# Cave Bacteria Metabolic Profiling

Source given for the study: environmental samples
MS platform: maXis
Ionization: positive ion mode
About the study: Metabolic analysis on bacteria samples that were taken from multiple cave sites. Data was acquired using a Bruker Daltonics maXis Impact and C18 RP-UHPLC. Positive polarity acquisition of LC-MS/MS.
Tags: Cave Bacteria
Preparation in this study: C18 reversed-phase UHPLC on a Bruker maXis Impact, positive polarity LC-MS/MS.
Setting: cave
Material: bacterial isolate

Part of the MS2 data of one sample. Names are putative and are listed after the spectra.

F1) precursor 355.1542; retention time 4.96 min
- "337.1439","1.000" C22H17N4+ (loss of H2O)
- "238.0973","0.508" C14H12N3O+
- "355.1534","0.498" C22H19N4O+ (precursor)
- "209.0944","0.470"
- "223.1102","0.449"
- "210.1015","0.429" C13H12N3+
- "193.0753","0.420" C13H9N2+
- "220.0864","0.368" C14H10N3+
- "117.0580","0.355"
- "169.0753","0.352" C11H9N2+
- "130.0655","0.296" C9H8N+
- "222.1019","0.206" C14H12N3+
- "338.1454","0.200"
- "221.0915","0.195"
F2) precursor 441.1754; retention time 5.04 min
- "266.1277","1.000" C16H16N3O+
- "267.1335","0.246"
- "213.0650","0.211" C12H9N2O2+
- "185.0715","0.168" C11H9N2O+
- "248.1171","0.132" C16H14N3+
- "195.0528","0.107"
- "167.0613","0.100" C11H7N2+
- "268.1333","0.086"
- "296.1049","0.077"
- "280.1419","0.075"
- "157.1010","0.058" C12H13+
- "249.1041","0.058" C16H13N2O+
- "359.2456","0.057"
- "168.0622","0.056" C3H10N3O5+
F3) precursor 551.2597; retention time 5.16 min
- "280.1430","1.000"
- "308.1400","0.452"
- "281.1453","0.233"
- "244.1301","0.193" C10H18N3O4+
- "195.0573","0.097" C12H7N2O+
- "147.0728","0.093"
- "309.1392","0.090" C22H17N2+
- "185.0682","0.073" C6H9N4O3+
- "213.0692","0.071" C17H9+
- "324.0978","0.056"
- "279.0930","0.051" C20H11N2+
- "296.0987","0.051" C11H14N5O5+
- "299.1187","0.051" C20H15N2O+
- "129.0971","0.048"
F4) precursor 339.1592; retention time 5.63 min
- "210.1021","1.000" C13H12N3+
- "208.0867","0.891" C13H10N3+
- "209.0929","0.514"
- "130.0645","0.437" C9H8N+
- "220.0863","0.197" C14H10N3+
- "337.1445","0.187"
- "211.1076","0.175"
- "222.1014","0.171" C14H12N3+
- "117.0592","0.112"
- "193.0748","0.104" C13H9N2+
- "131.0679","0.097"
- "167.0681","0.070"
- "115.0520","0.063"
- "154.0647","0.063" C11H8N+
F5) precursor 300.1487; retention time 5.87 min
- "183.0911","1.000" C12H11N2+
- "300.1491","0.637" C20H18N3+ (precursor)
- "222.1023","0.583" C14H12N3+ (loss of C6H6)
- "195.0913","0.212" C13H11N2+
- "156.0818","0.183" C11H10N+
- "168.0786","0.164"
- "184.0955","0.155"
- "117.0570","0.132"
- "129.0694","0.105" C10H9+
- "223.1039","0.102"
- "181.0744","0.064" C12H9N2+
- "169.0744","0.060" C11H9N2+
- "130.0658","0.059" C9H8N+
- "207.0807","0.056"
F6) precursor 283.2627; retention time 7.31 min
- "107.0839","1.000" C8H11+
- "121.1010","0.751" C9H13+
- "109.0983","0.605"
- "135.1171","0.585" C10H15+
- "149.1316","0.519" C11H17+
- "95.0847","0.476" C7H11+
- "97.0689","0.444"
- "97.1007","0.410" C7H13+
- "163.1496","0.356"
- "177.1633","0.341"
- "153.1268","0.330" C10H17O+
- "139.1109","0.320" C9H15O+
- "79.0540","0.287" C6H7+
- "96.0875","0.280"
F7) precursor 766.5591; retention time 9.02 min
- "577.5193","1.000" C37H69O4+
- "578.5235","0.452"
- "195.0013","0.389"
- "239.2386","0.213" C16H31O+
- "221.2233","0.191"
- "265.2448","0.166"
- "266.2439","0.166"
- "579.5369","0.164" C37H71O4+
- "340.2976","0.141"
- "313.2767","0.136"
- "343.2188","0.130"
- "284.8154","0.126"
- "233.1193","0.108" C14H17O3+
- "188.0690","0.106"

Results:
F1 (355.1542): Likely formula C22H18N4O ([M+H]+, ion C22H19N4O+). Likely class: Indoles and derivatives.
F2 (441.1754): Likely formula C22H24N4O6 ([M+H]+, ion C22H25N4O6+). Likely class: Carboxylic acids and derivatives.
Possible structures for C22H24N4O6 [M+H]+ (probability): CC(C)C(NC(=O)c1cc2c(cn1)[nH]c1ccccc12)C(=O)NC(CCC(=O)O)C(=O)O (in silico) 22%; not listed 78%
F3 (551.2597): Likely formula C28H34N6O6 ([M+H]+, ion C28H35N6O6+). Likely class: Carboxylic acids and derivatives.
F4 (339.1592): Likely formula C22H18N4 ([M+H]+, ion C22H19N4+). Likely class: Indoles and derivatives.
Possible structures for C22H18N4 [M+H]+ (probability): 2,5-bis(3-indolylmethyl)pyrazine, c1ccc2c(Cc3cnc(Cc4c[nH]c5ccccc45)cn3)c[nH]c2c1 16%; not listed 84%
F5 (300.1487): Likely formula C20H17N3 ([M+H]+, ion C20H18N3+). Likely class: Indoles and derivatives.
Possible structures for C20H17N3 [M+H]+ (probability): c1ccc(Cc2cnc(Cc3c[nH]c4ccccc34)cn2)cc1 (in silico) 22%; not listed 78%
F6 (283.2627): Composition C18H35O2+; not identified further.
F7 (766.5591): Composition C40H81NO10P+; not identified further. Likely class: Glycerophospholipids.
